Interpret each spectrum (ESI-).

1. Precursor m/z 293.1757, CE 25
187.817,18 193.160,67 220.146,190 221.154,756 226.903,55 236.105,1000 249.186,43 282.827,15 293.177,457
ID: The ion is C17H25O4-. Estimated probability 1.00. Retention time: 214 s.
Peaks:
193.160 = C13H21O-
220.146 = C14H20O2-•
221.154 = C14H21O2- (loss of C3H4O2)
236.105 = C13H16O4-•
249.186 = C16H25O2- (loss of CO2)
293.177 = precursor

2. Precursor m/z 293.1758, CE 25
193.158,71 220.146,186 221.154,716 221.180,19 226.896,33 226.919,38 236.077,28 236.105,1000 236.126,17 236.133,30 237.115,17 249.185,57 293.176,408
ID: The ion is C17H25O4-. Estimated probability 1.00. Retention time: 221 s.
Peaks:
220.146 = C14H20O2-•
221.154 = C14H21O2- (loss of C3H4O2)
236.105 = C13H16O4-•
249.185 = C16H25O2- (loss of CO2)
293.176 = precursor

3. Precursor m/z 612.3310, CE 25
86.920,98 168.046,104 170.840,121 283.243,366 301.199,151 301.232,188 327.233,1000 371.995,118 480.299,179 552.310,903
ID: Level 3: LPC 22:6 | C30H50NO7P | [M+HCOO]-. Double-bond position and branching are not determined. Retention time: 209 s.
Peaks:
168.046 = C11H6NO-
283.243 = C21H31-
327.233 = C22H31O2-
552.310 = C29H47NO7P- (loss of C2H4O2)

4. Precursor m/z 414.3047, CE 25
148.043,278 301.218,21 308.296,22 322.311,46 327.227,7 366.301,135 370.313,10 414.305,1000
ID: N-Stearoyl Methionine, CCCCCCCCCCCCCCCCCC(=O)NC(CCSC)C(=O)O or a close isomer (C23H45NO3S, [M-H]-). Likely class: Carboxylic acids and derivatives. Estimated probability 0.90. Retention time: 262 s.
Peaks:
148.043 = C5H10NO2S-
308.296 = C20H38NO-
322.311 = C21H40NO- (loss of C2H4O2S)
366.301 = C22H40NO3- (loss of CH4S)
414.305 = precursor
Candidates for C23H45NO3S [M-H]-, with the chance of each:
0.90 N-Stearoyl Methionine, CCCCCCCCCCCCCCCCCC(=O)NC(CCSC)C(=O)O
0.10 not listed

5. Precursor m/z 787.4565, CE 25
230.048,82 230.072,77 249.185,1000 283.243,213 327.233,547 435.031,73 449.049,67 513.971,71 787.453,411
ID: C44H68O10P-; most likely C44H69O10P as [M-H]-. No structure assigned. Likely class: Glycerophospholipids. Estimated probability 0.98. Retention time: 265 s.
Peaks:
249.185 = C16H25O2-
283.243 = C21H31-
327.233 = C22H31O2-
787.453 = precursor

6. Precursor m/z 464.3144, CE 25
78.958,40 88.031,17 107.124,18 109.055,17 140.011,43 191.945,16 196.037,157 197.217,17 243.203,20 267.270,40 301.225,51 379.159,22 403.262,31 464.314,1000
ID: The ion is C23H47NO6P-. Likely class: Glycerophospholipids. Estimated probability 1.00. Retention time: 212 s.
Peaks:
140.011 = C2H7NO4P-
196.037 = C5H11NO5P-
267.270 = C18H35O-
403.262 = C21H40O5P- (loss of C2H7NO)
464.314 = precursor

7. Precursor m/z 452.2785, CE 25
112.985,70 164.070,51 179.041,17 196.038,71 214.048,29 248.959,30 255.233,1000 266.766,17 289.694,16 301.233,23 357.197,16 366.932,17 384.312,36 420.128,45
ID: lysophosphatidylethanolamine; LPE 16:0; C21H44NO7P; [M-H]-. Retention time: 207 s.
Peaks:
196.038 = C5H11NO5P-
255.233 = C16H31O2-

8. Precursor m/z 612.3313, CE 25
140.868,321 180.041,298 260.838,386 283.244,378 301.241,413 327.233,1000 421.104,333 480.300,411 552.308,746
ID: Level 3: LPC 22:6 | C30H50NO7P | [M+HCOO]-. Retention time: 217 s.
Peaks:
301.241 = C20H31NO-•
327.233 = C22H31O2-
480.300 = C27H45O5P-•
552.308 = C29H47NO7P- (loss of C2H4O2)

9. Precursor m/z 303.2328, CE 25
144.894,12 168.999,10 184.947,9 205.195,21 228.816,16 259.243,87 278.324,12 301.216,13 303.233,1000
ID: [M-H]- of FA 20:4, C20H32O2. Estimated probability 0.90. Retention time: 213 s.
Peaks:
205.195 = C15H25- (loss of C5H6O2)
259.243 = C19H31- (loss of CO2)
303.233 = precursor

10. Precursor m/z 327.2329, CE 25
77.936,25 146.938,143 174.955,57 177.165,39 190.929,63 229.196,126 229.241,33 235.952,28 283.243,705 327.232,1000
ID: The ion is C22H31O2-. Likely class: Fatty Acyls. May be an in-source fragment. Estimated probability 0.99. Retention time: 204 s.
Peaks:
177.165 = C13H21-
229.196 = C17H25- (loss of C5H6O2)
283.243 = C21H31- (loss of CO2)
327.232 = precursor

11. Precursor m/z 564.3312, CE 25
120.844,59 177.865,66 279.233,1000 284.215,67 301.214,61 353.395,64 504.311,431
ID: Fragments are those of a lysophosphatidylcholine. Mass fits LPC 18:2, C26H50NO7P, as [M+HCOO]-. Retention time: 238 s.
Peaks:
279.233 = C18H31O2-

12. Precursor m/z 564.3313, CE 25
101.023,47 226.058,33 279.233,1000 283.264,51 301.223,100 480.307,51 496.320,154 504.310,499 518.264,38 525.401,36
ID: [M+HCOO]- of LPC 18:2, C26H50NO7P (rule-based lipid annotation). Retention time: 205 s.
Peaks:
279.233 = C18H31O2-
283.264 = C18H35O2-
504.310 = C25H47NO7P- (loss of C2H4O2)

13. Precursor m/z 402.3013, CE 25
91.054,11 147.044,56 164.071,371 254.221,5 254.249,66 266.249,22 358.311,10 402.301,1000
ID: The ion is C25H40NO3-. Likely class: Carboxylic acids and derivatives. Estimated probability 1.00. Retention time: 212 s.
Peaks:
147.044 = C9H7O2-
164.071 = C9H10NO2-
254.249 = C16H32NO-
266.249 = C17H32NO-
402.301 = precursor

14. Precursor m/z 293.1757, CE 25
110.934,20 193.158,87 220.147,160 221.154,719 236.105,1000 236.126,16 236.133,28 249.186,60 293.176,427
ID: C17H25O4-; most likely C17H26O4 as [M-H]-. No structure assigned. Estimated probability 0.98. Retention time: 228 s.
Peaks:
220.147 = C14H20O2-•
221.154 = C14H21O2- (loss of C3H4O2)
236.105 = C13H16O4-•
249.186 = C16H25O2- (loss of CO2)
293.176 = precursor
Candidates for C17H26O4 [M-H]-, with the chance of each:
0.37 CC(C)(C)C1=CC(O)(CCC(=O)O)C=C(C(C)(C)C)C1=O
0.04 CCOC(=O)C1=CC(O)(C(C)(C)C)C(=O)C(C(C)(C)C)=C1
0.04 (3,5-ditert-butyl-4-hydroxyphenyl) 3-hydroxypropanoate, CC(C)(C)c1cc(OC(=O)CCO)cc(C(C)(C)C)c1O
0.55 not listed

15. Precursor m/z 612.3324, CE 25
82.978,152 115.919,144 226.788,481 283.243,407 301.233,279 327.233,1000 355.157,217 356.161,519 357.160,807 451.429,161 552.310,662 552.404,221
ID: [M+HCOO]- of LPC 22:6, C30H50NO7P (rule-based lipid annotation). Retention time: 246 s.
Peaks:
283.243 = C21H31-
327.233 = C22H31O2-
552.310 = C29H47NO7P- (loss of C2H4O2)

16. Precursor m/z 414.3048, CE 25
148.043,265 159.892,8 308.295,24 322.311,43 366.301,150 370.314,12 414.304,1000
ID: N-Stearoyl Methionine, CCCCCCCCCCCCCCCCCC(=O)NC(CCSC)C(=O)O or a close isomer (C23H45NO3S, [M-H]-). Likely class: Carboxylic acids and derivatives. Estimated probability 0.90. Retention time: 248 s.
Peaks:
148.043 = C5H10NO2S-
308.295 = C20H38NO-
322.311 = C21H40NO- (loss of C2H4O2S)
366.301 = C22H40NO3- (loss of CH4S)
370.314 = C22H44NOS- (loss of CO2)
414.304 = precursor
Candidates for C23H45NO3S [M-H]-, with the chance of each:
0.90 N-Stearoyl Methionine, CCCCCCCCCCCCCCCCCC(=O)NC(CCSC)C(=O)O
0.10 not listed

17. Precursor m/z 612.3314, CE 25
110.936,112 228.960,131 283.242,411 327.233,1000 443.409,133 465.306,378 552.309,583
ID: [M+HCOO]- of LPC 22:6, C30H50NO7P (rule-based lipid annotation). Retention time: 225 s.
Peaks:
283.242 = C21H31-
327.233 = C22H31O2-
552.309 = C29H47NO7P- (loss of C2H4O2)

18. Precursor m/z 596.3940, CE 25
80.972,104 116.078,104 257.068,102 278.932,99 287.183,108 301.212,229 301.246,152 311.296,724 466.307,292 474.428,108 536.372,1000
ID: LPC 20:0, C28H58NO7P, [M+HCOO]-; lysophosphatidylcholine by its class-specific fragments. Retention time: 242 s.
Peaks:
311.296 = C20H39O2-
536.372 = C27H55NO7P- (loss of C2H4O2)

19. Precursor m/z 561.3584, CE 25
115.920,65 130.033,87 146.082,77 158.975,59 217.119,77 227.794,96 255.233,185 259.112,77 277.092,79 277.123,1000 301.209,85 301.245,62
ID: The ion is C28H53N2O7S-. Estimated probability 0.91. Retention time: 215 s.
Peaks:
130.033 = C5H8NOS-
146.082 = C6H12NO3-
158.975 = C5H3O4S-
217.119 = C9H17N2O4-
255.233 = C16H31O2-

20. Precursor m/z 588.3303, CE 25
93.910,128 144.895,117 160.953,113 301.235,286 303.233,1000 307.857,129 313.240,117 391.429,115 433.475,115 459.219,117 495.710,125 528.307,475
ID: Level 3: LPC 20:4 | C28H50NO7P | [M+HCOO]-. The chain is known only by its carbons and double bonds. Retention time: 225 s.
Peaks:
303.233 = C20H31O2-
313.240 = C21H31NO-•
528.307 = C27H47NO7P- (loss of C2H4O2)

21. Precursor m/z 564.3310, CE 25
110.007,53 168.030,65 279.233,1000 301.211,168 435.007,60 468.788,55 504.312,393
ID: Lipid: LPC 18:2 (C26H50NO7P, [M+HCOO]-). Retention time: 231 s.
Peaks:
168.030 = C7H6NO4-
279.233 = C18H31O2-

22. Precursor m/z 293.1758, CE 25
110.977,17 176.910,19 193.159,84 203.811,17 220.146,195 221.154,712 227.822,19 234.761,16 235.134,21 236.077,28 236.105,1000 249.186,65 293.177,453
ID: The ion is C17H25O4-. Estimated probability 1.00. Retention time: 241 s.
Peaks:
220.146 = C14H20O2-•
221.154 = C14H21O2- (loss of C3H4O2)
236.105 = C13H16O4-•
249.186 = C16H25O2- (loss of CO2)
293.177 = precursor

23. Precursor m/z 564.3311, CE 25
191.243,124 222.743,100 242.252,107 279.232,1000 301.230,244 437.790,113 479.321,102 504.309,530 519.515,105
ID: Lipid: LPC 18:2 (C26H50NO7P, [M+HCOO]-). Double-bond position and branching are not determined. Retention time: 246 s.
Peaks:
279.232 = C18H31O2-
504.309 = C25H47NO7P- (loss of C2H4O2)

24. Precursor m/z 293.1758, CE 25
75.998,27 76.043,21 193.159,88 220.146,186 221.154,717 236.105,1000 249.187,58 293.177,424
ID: The ion is C17H25O4-. Estimated probability 1.00. Retention time: 234 s.
Peaks:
193.159 = C13H21O-
220.146 = C14H20O2-•
221.154 = C14H21O2- (loss of C3H4O2)
236.105 = C13H16O4-•
249.187 = C16H25O2- (loss of CO2)
293.177 = precursor

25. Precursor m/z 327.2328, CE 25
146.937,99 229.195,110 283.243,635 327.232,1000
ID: The ion is C22H31O2-. May be an in-source fragment. Estimated probability 1.00. Retention time: 222 s.
Peaks:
283.243 = C21H31- (loss of CO2)
327.232 = precursor

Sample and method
Species: Mus musculus
MS platform: Thermo Q Exactive Plus Orbitrap
Material: liver
Time: 3 h NAC
Treatment: 24 h fasting then N-acetylcysteine
Genotype: wild type
Method: negative mode, reversed phase C18
Sample: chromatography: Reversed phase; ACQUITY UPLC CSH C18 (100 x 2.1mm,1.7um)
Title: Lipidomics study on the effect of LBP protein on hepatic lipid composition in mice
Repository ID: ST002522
